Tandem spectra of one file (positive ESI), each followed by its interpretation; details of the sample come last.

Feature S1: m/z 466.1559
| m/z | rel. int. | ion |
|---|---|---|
| 82.9179 | 3 |  |
| 84.0447 | 3 |  |
| 114.0551 | 2 |  |
| 120.0654 | 7 | C4H10NO3+ |
| 128.0710 | 3 |  |
| 156.0657 | 2 |  |
| 174.0751 | 2 |  |
| 183.0857 | 3 |  |
| 186.0762 | 2 |  |
| 214.0707 | 75 | C9H12NO5+ |
| 256.0813 | 4 | C11H14NO6+ |
| 258.0966 | 2 |  |
| 286.0916 | 27 | C12H16NO7+ loss of C6H12O6 |
| 298.7124 | 2 |  |
| 304.0378 | 2 |  |
| 304.0995 | 3 |  |
| 334.8395 | 4 |  |
| 334.8801 | 7 |  |
| 448.1447 | 3 | C18H26NO12+ loss of H2O |
| 466.1550 | 100 | C18H28NO13+ (precursor) |
Result: Best ion formula, uncertain: C18H28NO13+. Estimated probability 0.79. tR 1.9 min.

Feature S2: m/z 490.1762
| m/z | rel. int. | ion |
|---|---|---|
| 69.0340 | 5 | C4H5O+ |
| 81.0341 | 2 |  |
| 85.0288 | 44 | C4H5O2+ |
| 97.0287 | 41 | C5H5O2+ |
| 99.0443 | 4 |  |
| 109.0286 | 8 | C6H5O2+ |
| 113.0236 | 3 |  |
| 127.0389 | 67 | C6H7O3+ |
| 145.0493 | 100 | C6H9O4+ |
| 163.0599 | 40 | C6H11O5+ |
| 173.0442 | 10 | C7H9O5+ |
| 183.0858 | 5 | C6H15O6+ |
| 199.0595 | 2 |  |
| 204.0556 | 3 |  |
| 211.0605 | 3 |  |
| 227.0545 | 5 | C10H11O6+ |
| 239.0546 | 6 | C11H11O6+ |
| 257.0651 | 26 | C11H13O7+ |
| 259.0811 | 3 |  |
| 269.0687 | 8 |  |
| 275.0757 | 65 |  |
| 289.0912 | 5 |  |
| 293.0856 | 7 | C11H17O9+ loss of C6H15NO6 |
| 325.1124 | 25 | C12H21O10+ loss of C5H11NO5 |
| 333.0870 | 3 |  |
| 334.0827 | 7 |  |
| 360.1453 | 4 |  |
Result: C17H32NO15+; most likely C17H28O15 as [M+NH4]+. No structure assigned. Estimated probability 0.99. tR 2.0 min.

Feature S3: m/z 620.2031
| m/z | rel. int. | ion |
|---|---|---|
| 69.0341 | 14 | C4H5O+ |
| 81.0339 | 8 | C5H5O+ |
| 85.0289 | 51 | C4H5O2+ |
| 97.0287 | 39 | C5H5O2+ |
| 99.0442 | 9 | C5H7O2+ |
| 109.0286 | 17 | C6H5O2+ |
| 111.0441 | 5 | C6H7O2+ |
| 113.0233 | 9 | C5H5O3+ |
| 127.0389 | 100 | C6H7O3+ |
| 131.0336 | 4 | C5H7O4+ |
| 145.0493 | 94 | C6H9O4+ |
| 155.0333 | 4 | C7H7O4+ |
| 163.0599 | 32 | C6H11O5+ |
| 169.0496 | 5 | C8H9O4+ |
| 173.0441 | 27 | C7H9O5+ |
| 197.0441 | 6 | C9H9O5+ |
| 199.0598 | 6 | C9H11O5+ |
| 211.0596 | 9 | C10H11O5+ |
| 215.0545 | 5 | C9H11O6+ |
| 227.0549 | 5 | C10H11O6+ |
| 229.0704 | 6 | C10H13O6+ |
| 239.0547 | 15 | C11H11O6+ |
| 257.0652 | 55 | C11H13O7+ |
| 275.0756 | 93 | C11H15O8+ |
| 289.0902 | 5 |  |
| 293.0860 | 10 | C11H17O9+ |
| 325.1125 | 23 | C12H21O10+ |
| 387.0910 | 19 |  |
Result: C22H38NO19+; most likely C22H34O19 as [M+NH4]+. No structure assigned. Estimated probability 0.95. tR 2.0 min.

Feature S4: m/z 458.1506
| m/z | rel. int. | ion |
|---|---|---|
| 69.0341 | 7 | C4H5O+ |
| 81.0340 | 5 | C5H5O+ |
| 85.0288 | 29 | C4H5O2+ |
| 97.0287 | 24 | C5H5O2+ |
| 99.0443 | 5 | C5H7O2+ |
| 109.0286 | 10 | C6H5O2+ |
| 113.0234 | 11 | C5H5O3+ |
| 127.0389 | 55 | C6H7O3+ |
| 130.0498 | 4 |  |
| 131.0337 | 6 | C5H7O4+ |
| 145.0493 | 43 | C6H9O4+ |
| 163.0598 | 14 | C6H11O5+ |
| 173.0442 | 18 | C7H9O5+ |
| 185.0440 | 4 |  |
| 197.0441 | 5 | C9H9O5+ |
| 199.0598 | 4 |  |
| 211.0596 | 5 | C10H11O5+ |
| 227.0546 | 6 | C10H11O6+ |
| 229.0706 | 4 |  |
| 239.0545 | 14 | C11H11O6+ |
| 243.0494 | 11 | C10H11O7+ |
| 257.0651 | 53 |  |
| 275.0756 | 100 | C11H15O8+ loss of C5H13NO6 |
| 293.0862 | 17 | C11H17O9+ loss of C5H11NO5 |
| 369.0813 | 7 | C16H17O10+ loss of H11NO4 |
| 387.0914 | 29 | C16H19O11+ loss of H9NO3 |
| 405.1019 | 5 | C16H21O12+ loss of 2 H2O + NH3 |
| 458.1482 | 4 | C16H28NO14+ (precursor) |
Result: C16H28NO14+; most likely C16H24O14 as [M+NH4]+. No structure assigned. Estimated probability 0.99. tR 2.0 min.

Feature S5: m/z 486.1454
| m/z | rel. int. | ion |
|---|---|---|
| 85.0288 | 14 | C4H5O2+ |
| 86.0968 | 4 |  |
| 97.0286 | 5 | C5H5O2+ |
| 113.0235 | 6 | C5H5O3+ |
| 127.0388 | 9 | C6H7O3+ |
| 132.1018 | 9 | C6H14NO2+ |
| 145.0493 | 11 | C6H9O4+ |
| 159.0289 | 2 |  |
| 183.0863 | 2 |  |
| 197.0442 | 5 | C9H9O5+ |
| 201.0389 | 5 | C8H9O6+ |
| 211.0235 | 3 |  |
| 215.0547 | 28 | C9H11O6+ |
| 225.0384 | 3 |  |
| 229.0340 | 2 |  |
| 241.0337 | 16 | C10H9O7+ |
| 243.0495 | 41 | C10H11O7+ |
| 259.0444 | 28 | C10H11O8+ |
| 261.0604 | 2 |  |
| 271.0433 | 3 |  |
| 289.0549 | 100 | C11H13O9+ loss of C6H15NO6 |
| 306.0823 | 2 |  |
| 307.0654 | 10 | C11H15O10+ loss of C6H13NO5 |
| 324.0913 | 2 |  |
| 373.0758 | 3 |  |
| 415.0874 | 5 | C17H19O12+ loss of H9NO3 |
| 433.0981 | 2 |  |
| 486.1510 | 2 | C17H28NO15+ (precursor) |
Result: Formula only (level 4): ion C17H28NO15+; adduct uncertain. tR 2.0 min.

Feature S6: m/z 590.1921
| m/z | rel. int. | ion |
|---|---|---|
| 69.0341 | 3 |  |
| 81.0340 | 4 | C5H5O+ |
| 85.0289 | 4 | C4H5O2+ |
| 99.0443 | 2 |  |
| 111.0442 | 6 | C6H7O2+ |
| 113.0233 | 2 |  |
| 127.0392 | 2 |  |
| 129.0546 | 14 | C6H9O3+ |
| 147.0652 | 6 | C6H11O4+ |
| 165.0550 | 3 |  |
| 165.0755 | 17 | C6H13O5+ |
| 175.0599 | 11 | C7H11O5+ |
| 182.0811 | 5 | C9H12NO3+ |
| 183.0861 | 100 | C6H15O6+ |
| 241.0703 | 3 |  |
| 259.0810 | 10 | C11H15O7+ |
| 277.0915 | 12 | C11H17O8+ |
| 295.1021 | 11 | C11H19O9+ |
| 313.1129 | 3 |  |
| 389.1066 | 3 |  |
Result: Formula only (level 4): ion C21H36NO18+; adduct uncertain. tR 2.0 min.

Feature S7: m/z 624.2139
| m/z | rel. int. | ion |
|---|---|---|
| 132.1015 | 4 |  |
| 136.0754 | 18 |  |
| 165.0545 | 29 | C9H9O3+ |
| 165.0765 | 3 |  |
| 167.0701 | 16 | C9H11O3+ |
| 182.0810 | 100 | C9H12NO3+ |
| 183.0862 | 15 |  |
| 265.1435 | 6 | C15H21O4+ |
| 277.0928 | 2 |  |
| 332.0960 | 4 |  |
| 624.2144 | 3 | C25H38NO17+ (precursor) |
Result: Level 4: C25H38NO17+. tR 2.0 min.

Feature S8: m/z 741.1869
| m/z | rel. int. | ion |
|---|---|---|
| 71.0498 | 10 | C4H7O+ |
| 85.0289 | 20 | C4H5O2+ |
| 127.0390 | 4 | C6H7O3+ |
| 129.0547 | 7 | C6H9O3+ |
| 303.0496 | 100 | C15H11O7+ |
| 415.0634 | 11 |  |
| 465.1007 | 12 |  |
| 577.1157 | 6 |  |
Result: C32H37O20+; most likely C32H36O20 as [M+H]+. No structure assigned. Likely class: Flavonoids. Estimated probability 0.92. tR 2.0 min.

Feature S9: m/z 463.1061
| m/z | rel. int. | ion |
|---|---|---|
| 74.9745 | 1 |  |
| 76.9941 | 1 |  |
| 157.0279 | 1 |  |
| 174.2084 | 1 |  |
| 203.0521 | 4 | C6H12NaO6+ |
| 273.0394 | 2 | C14H9O6+ loss of C2H15NaO8 |
| 280.3050 | 1 |  |
| 283.0419 | 4 | C10H12NaO8+ loss of C6H12O6 |
| 333.0783 | 23 | C11H18NaO10+ loss of C5H6O4 |
| 415.2115 | 1 |  |
| 463.1043 | 100 | C16H24NaO14+ (precursor) |
Result: C16H24NaO14+; most likely C16H24O14 as [M+Na]+. No structure assigned. Another ion of the same compound would help confirm this. Estimated probability 0.92. tR 2.1 min.

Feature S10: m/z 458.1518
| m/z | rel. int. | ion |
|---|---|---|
| 69.0341 | 13 | C4H5O+ |
| 73.0290 | 5 | C3H5O2+ |
| 81.0340 | 9 | C5H5O+ |
| 85.0289 | 50 | C4H5O2+ |
| 86.0968 | 7 |  |
| 97.0287 | 40 | C5H5O2+ |
| 99.0444 | 10 | C5H7O2+ |
| 109.0287 | 16 | C6H5O2+ |
| 111.0443 | 6 | C6H7O2+ |
| 113.0235 | 15 | C5H5O3+ |
| 127.0390 | 89 | C6H7O3+ |
| 130.0497 | 5 |  |
| 131.0337 | 9 | C5H7O4+ |
| 132.1019 | 19 |  |
| 145.0494 | 69 | C6H9O4+ |
| 155.0339 | 5 | C7H7O4+ |
| 163.0598 | 19 | C6H11O5+ |
| 173.0444 | 24 | C7H9O5+ |
| 197.0444 | 5 | C9H9O5+ |
| 199.0597 | 5 | C9H11O5+ |
| 211.0597 | 7 | C10H11O5+ |
| 227.0545 | 8 | C10H11O6+ |
| 239.0547 | 15 | C11H11O6+ |
| 243.0495 | 9 | C10H11O7+ |
| 257.0652 | 67 |  |
| 275.0757 | 100 | C11H15O8+ loss of C5H13NO6 |
| 293.0864 | 14 | C11H17O9+ loss of C5H11NO5 |
| 387.0916 | 24 | C16H19O11+ loss of H9NO3 |
Result: C16H28NO14+; most likely C16H24O14 as [M+NH4]+. No structure assigned. Estimated probability 0.99. tR 2.4 min.

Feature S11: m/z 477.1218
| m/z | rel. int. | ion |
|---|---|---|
| 82.9111 | 3 |  |
| 217.0681 | 3 | C7H14NaO6+ |
| 222.0957 | 2 |  |
| 255.7287 | 2 |  |
| 283.0415 | 4 | C10H12NaO8+ loss of C7H14O6 |
| 290.7311 | 3 |  |
| 315.0675 | 18 | C11H16NaO9+ loss of C6H10O5 |
| 334.7814 | 7 |  |
| 347.0939 | 47 | C12H20NaO10+ loss of C5H6O4 |
| 383.0411 | 6 |  |
| 445.0943 | 23 | C16H22NaO13+ loss of CH4O |
| 445.9248 | 3 |  |
| 459.1952 | 3 |  |
| 477.1204 | 100 | C17H26NaO14+ (precursor) |
Result: C17H26NaO14+; most likely C17H26O14 as [M+Na]+. No structure assigned. Estimated probability 0.93. tR 2.4 min.

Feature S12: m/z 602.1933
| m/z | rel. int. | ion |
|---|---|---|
| 57.0343 | 5 | C3H5O+ |
| 69.0342 | 15 | C4H5O+ |
| 81.0341 | 11 | C5H5O+ |
| 85.0287 | 36 | C4H5O2+ |
| 97.0287 | 34 | C5H5O2+ |
| 99.0444 | 9 | C5H7O2+ |
| 101.0238 | 7 | C4H5O3+ |
| 109.0285 | 13 | C6H5O2+ |
| 113.0234 | 11 | C5H5O3+ |
| 115.0388 | 5 | C5H7O3+ |
| 127.0390 | 85 | C6H7O3+ |
| 130.0497 | 6 |  |
| 131.0330 | 5 |  |
| 135.0446 | 5 | C8H7O2+ |
| 145.0494 | 47 | C6H9O4+ |
| 163.0598 | 7 | C6H11O5+ |
| 173.0442 | 28 | C7H9O5+ |
| 181.0495 | 6 | C9H9O4+ |
| 185.0441 | 7 | C8H9O5+ |
| 193.0499 | 8 | C10H9O4+ |
| 197.0446 | 7 | C9H9O5+ |
| 199.0593 | 7 | C9H11O5+ |
| 227.0542 | 8 | C10H11O6+ |
| 239.0546 | 10 | C11H11O6+ |
| 257.0653 | 45 | C11H13O7+ |
| 275.0759 | 100 | C11H15O8+ |
| 325.1111 | 8 |  |
| 387.0919 | 18 |  |
Result: C22H36NO18+; most likely C22H32O18 as [M+NH4]+. No structure assigned. Estimated probability 0.90. tR 2.5 min.

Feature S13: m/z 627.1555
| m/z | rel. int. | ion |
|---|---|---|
| 71.0498 | 3 | C4H7O+ |
| 85.0290 | 8 | C4H5O2+ |
| 91.0391 | 3 | C3H7O3+ |
| 129.0549 | 2 | C6H9O3+ |
| 303.0494 | 100 | C15H11O7+ |
| 319.0443 | 36 | C15H11O8+ |
| 465.1037 | 10 | C21H21O12+ loss of C6H10O5 |
| 481.0975 | 6 | C21H21O13+ loss of C6H10O4 |
Result: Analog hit: Quercetin-3,7-O-alpha-L-dirhamnopyranoside | CC1OC(Oc2cc(O)c3c(=O)c(OC4OC(C)C(O)C(O)C4O)c(-c4ccc(O)c(O)c4)oc3c2)C(O)C(O)C1O | [M+H]+ | delta +31.9898 | +O2. Ion C27H31O17+, neutral C27H30O17. Most simply two more oxygens, position undetermined. The scaffold is a hypothesis. tR 3.5 min.

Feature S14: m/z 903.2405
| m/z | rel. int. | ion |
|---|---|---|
| 71.0498 | 4 |  |
| 85.0288 | 8 | C4H5O2+ |
| 127.0389 | 3 |  |
| 129.0546 | 5 | C6H9O3+ |
| 145.0490 | 3 |  |
| 303.0495 | 100 | C15H11O7+ |
| 369.0572 | 2 |  |
| 415.0654 | 20 | C20H15O10+ |
| 465.1021 | 13 | C21H21O12+ |
| 577.1179 | 9 | C26H25O15+ |
Result: C38H47O25+; most likely C38H46O25 as [M+H]+. No structure assigned. Estimated probability 0.88. tR 3.7 min.

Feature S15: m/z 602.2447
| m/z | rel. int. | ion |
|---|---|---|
| 85.0288 | 4 |  |
| 163.0755 | 7 | C10H11O2+ |
| 167.0700 | 100 | C9H11O3+ |
| 175.0753 | 10 | C11H11O2+ |
| 177.0906 | 17 | C11H13O2+ |
| 179.0699 | 42 | C10H11O3+ |
| 191.0701 | 17 | C11H11O3+ |
| 193.0858 | 90 | C11H13O3+ |
| 203.0700 | 7 | C12H11O3+ |
| 205.0856 | 55 | C12H13O3+ |
| 221.0802 | 4 | C12H13O4+ |
| 233.0800 | 4 |  |
| 235.0956 | 19 | C13H15O4+ |
| 295.0953 | 3 |  |
| 309.1119 | 6 | C19H17O4+ |
| 315.1227 | 5 | C18H19O5+ |
| 325.1057 | 9 |  |
| 327.1233 | 6 | C19H19O5+ |
| 329.1368 | 4 |  |
| 339.1221 | 23 |  |
| 341.1371 | 22 |  |
| 345.1322 | 28 | C19H21O6+ |
| 353.1389 | 5 |  |
| 357.1331 | 36 |  |
| 359.1476 | 6 | C20H23O6+ |
| 369.1331 | 4 |  |
| 375.1436 | 59 | C20H23O7+ |
| 387.1443 | 4 |  |
Result: C27H40NO14+; most likely C27H36O14 as [M+NH4]+. No structure assigned. Estimated probability 0.99. tR 3.8 min.

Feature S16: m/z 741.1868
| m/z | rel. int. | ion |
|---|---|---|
| 71.0497 | 11 | C4H7O+ |
| 85.0288 | 16 | C4H5O2+ |
| 111.0443 | 2 |  |
| 127.0391 | 4 | C6H7O3+ |
| 129.0546 | 7 | C6H9O3+ |
| 303.0494 | 100 | C15H11O7+ |
| 415.0653 | 19 | C20H15O10+ |
| 465.1021 | 8 | C21H21O12+ |
| 577.1180 | 5 | C26H25O15+ loss of C6H12O5 |
Result: C32H37O20+; most likely C32H36O20 as [M+H]+. No structure assigned. Estimated probability 0.92. tR 3.9 min.

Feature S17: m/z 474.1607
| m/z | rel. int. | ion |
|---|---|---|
| 69.0341 | 6 | C4H5O+ |
| 81.0341 | 3 |  |
| 85.0288 | 11 | C4H5O2+ |
| 86.0969 | 2 |  |
| 88.0762 | 3 |  |
| 88.1126 | 3 |  |
| 97.0287 | 5 | C5H5O2+ |
| 99.0445 | 2 |  |
| 109.0284 | 7 | C6H5O2+ |
| 113.0234 | 3 |  |
| 127.0390 | 24 | C6H7O3+ |
| 130.0499 | 3 |  |
| 145.0494 | 12 | C6H9O4+ |
| 147.0439 | 94 | C9H7O2+ |
| 165.0544 | 100 | C9H9O3+ |
| 173.0440 | 4 | C7H9O5+ |
| 189.0542 | 2 |  |
| 201.0545 | 4 |  |
| 229.0492 | 3 |  |
| 257.0656 | 6 | C11H13O7+ |
| 259.0594 | 2 |  |
| 275.0764 | 2 |  |
| 309.0952 | 3 |  |
| 421.1117 | 5 | C20H21O10+ loss of 2 H2O + NH3 |
| 428.1665 | 6 |  |
| 446.1821 | 3 |  |
| 474.1669 | 2 |  |
Result: Composition C20H28NO12+; not identified further. Estimated probability 0.97. tR 3.9 min.

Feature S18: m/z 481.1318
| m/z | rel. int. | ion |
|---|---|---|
| 153.1268 | 2 |  |
| 175.1476 | 2 |  |
| 215.0672 | 4 | C11H12NaO3+ |
| 227.0522 | 4 | C8H12NaO6+ |
| 232.0704 | 12 | C11H13NaO4+• |
| 233.0778 | 12 | C11H14NaO4+ |
| 271.0420 | 7 | C9H12NaO8+ |
| 319.1270 | 2 |  |
| 351.1004 | 2 |  |
| 395.1300 | 10 | C17H24NaO9+ loss of C3H2O3 |
| 437.1411 | 54 | C19H26NaO10+ loss of CO2 |
| 481.1307 | 100 | C20H26NaO12+ (precursor) |
Result: C20H26NaO12+; most likely C20H26O12 as [M+Na]+. No structure assigned. Likely class: Organooxygen compounds. Estimated probability 0.96. tR 4.0 min.
Chance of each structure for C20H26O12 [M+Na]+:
  20% COc1cc(C=CCO)cc(OC)c1OC1OC(COC(=O)CC(=O)O)C(O)C(O)C1O (in silico)
  80% not listed

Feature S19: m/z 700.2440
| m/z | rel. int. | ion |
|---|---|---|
| 85.0287 | 8 | C4H5O2+ |
| 119.0491 | 8 | C8H7O+ |
| 127.0391 | 10 | C6H7O3+ |
| 137.0596 | 100 | C8H9O2+ |
| 147.0441 | 9 | C9H7O2+ |
| 151.0754 | 8 | C9H11O2+ |
| 161.0599 | 44 | C10H9O2+ |
| 162.0674 | 37 | C10H10O2+• |
| 163.0752 | 17 | C10H11O2+ |
| 175.0756 | 13 | C11H11O2+ |
| 177.0544 | 29 | C10H9O3+ |
| 179.0706 | 30 | C10H11O3+ |
| 191.0697 | 14 | C11H11O3+ |
| 201.0540 | 25 | C12H9O3+ |
| 203.0707 | 10 | C12H11O3+ |
| 207.0653 | 16 | C11H11O4+ |
| 219.0648 | 59 | C12H11O4+ |
| 231.0649 | 14 | C13H11O4+ |
| 245.0812 | 9 | C14H13O4+ |
| 249.0755 | 13 | C13H13O5+ |
| 291.0854 | 10 | C15H15O6+ |
| 323.0914 | 39 | C19H15O5+ |
| 325.1068 | 53 | C19H17O5+ |
| 337.1072 | 15 | C20H17O5+ |
| 343.1176 | 40 | C19H19O6+ |
| 353.1010 | 10 | C20H17O6+ |
| 355.1162 | 52 | C20H19O6+ |
| 373.1273 | 10 | C20H21O7+ |
Result: C31H42NO17+; most likely C31H38O17 as [M+NH4]+. No structure assigned. Estimated probability 0.99. tR 4.0 min.

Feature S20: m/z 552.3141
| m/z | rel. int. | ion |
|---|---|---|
| 86.0969 | 46 | C5H12N+ |
| 110.0714 | 17 | C5H8N3+ |
| 143.1178 | 6 | C7H15N2O+ |
| 156.0766 | 100 | C6H10N3O2+ |
| 171.0762 | 3 |  |
| 175.1480 | 2 |  |
| 207.1374 | 3 |  |
| 251.1500 | 5 |  |
| 256.1650 | 28 | C12H22N3O3+ |
| 269.1603 | 40 |  |
| 284.1600 | 46 | C13H22N3O4+ |
| 397.2441 | 6 | C19H33N4O5+ loss of C6H9N3O2 |
| 439.2633 | 3 |  |
| 552.3132 | 46 | C25H42N7O7+ (precursor) |
Result: C25H42N7O7+; most likely C25H41N7O7 as [M+H]+. No structure assigned. Likely class: Polypeptides. Estimated probability 0.98. tR 4.1 min.

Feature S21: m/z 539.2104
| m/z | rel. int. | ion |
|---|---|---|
| 185.0418 | 12 | C6H10NaO5+ |
| 203.0519 | 9 | C6H12NaO6+ |
| 215.0673 | 4 |  |
| 218.7806 | 3 |  |
| 229.1190 | 5 | C13H18NaO2+ |
| 231.1346 | 4 |  |
| 232.0706 | 11 | C11H13NaO4+• |
| 233.0783 | 15 | C11H14NaO4+ |
| 252.9285 | 3 |  |
| 267.0831 | 13 | C11H16NaO6+ |
| 311.0728 | 3 |  |
| 329.0841 | 77 | C12H18NaO9+ |
| 329.1226 | 5 |  |
| 331.0620 | 7 |  |
| 333.0783 | 34 | C11H18NaO10+ |
| 359.1462 | 10 | C18H24NaO6+ loss of C6H12O6 |
| 361.1606 | 10 |  |
| 395.1315 | 21 | C17H24NaO9+ loss of C7H12O3 |
| 403.4080 | 3 |  |
| 409.1827 | 100 | C19H30NaO8+ loss of C5H6O4 |
| 437.1397 | 7 |  |
| 477.1729 | 68 | C22H30NaO10+ loss of C2H6O2 |
| 479.1507 | 32 | C21H28NaO11+ loss of C3H8O |
| 521.1622 | 9 |  |
Result: C24H36NaO12+; most likely C24H36O12 as [M+Na]+. No structure assigned. Estimated probability 0.91. tR 4.1 min.

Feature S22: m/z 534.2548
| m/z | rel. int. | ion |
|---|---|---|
| 107.0857 | 3 |  |
| 133.1008 | 5 | C10H13+ |
| 137.0959 | 3 |  |
| 139.1119 | 2 |  |
| 147.1166 | 3 |  |
| 149.0959 | 2 |  |
| 161.1321 | 2 |  |
| 171.1167 | 3 |  |
| 189.1270 | 16 | C13H17O+ |
| 207.1377 | 100 | C13H19O2+ |
| 225.1482 | 44 | C13H21O3+ |
| 337.1641 | 30 | C18H25O6+ loss of C6H15NO6 |
Result: C24H40NO12+; most likely C24H36O12 as [M+NH4]+. No structure assigned. Estimated probability 0.99. tR 4.4 min.

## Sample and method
Source: Euonymus atropurpureus
Instrument: Orbitrap Fusion
Sample: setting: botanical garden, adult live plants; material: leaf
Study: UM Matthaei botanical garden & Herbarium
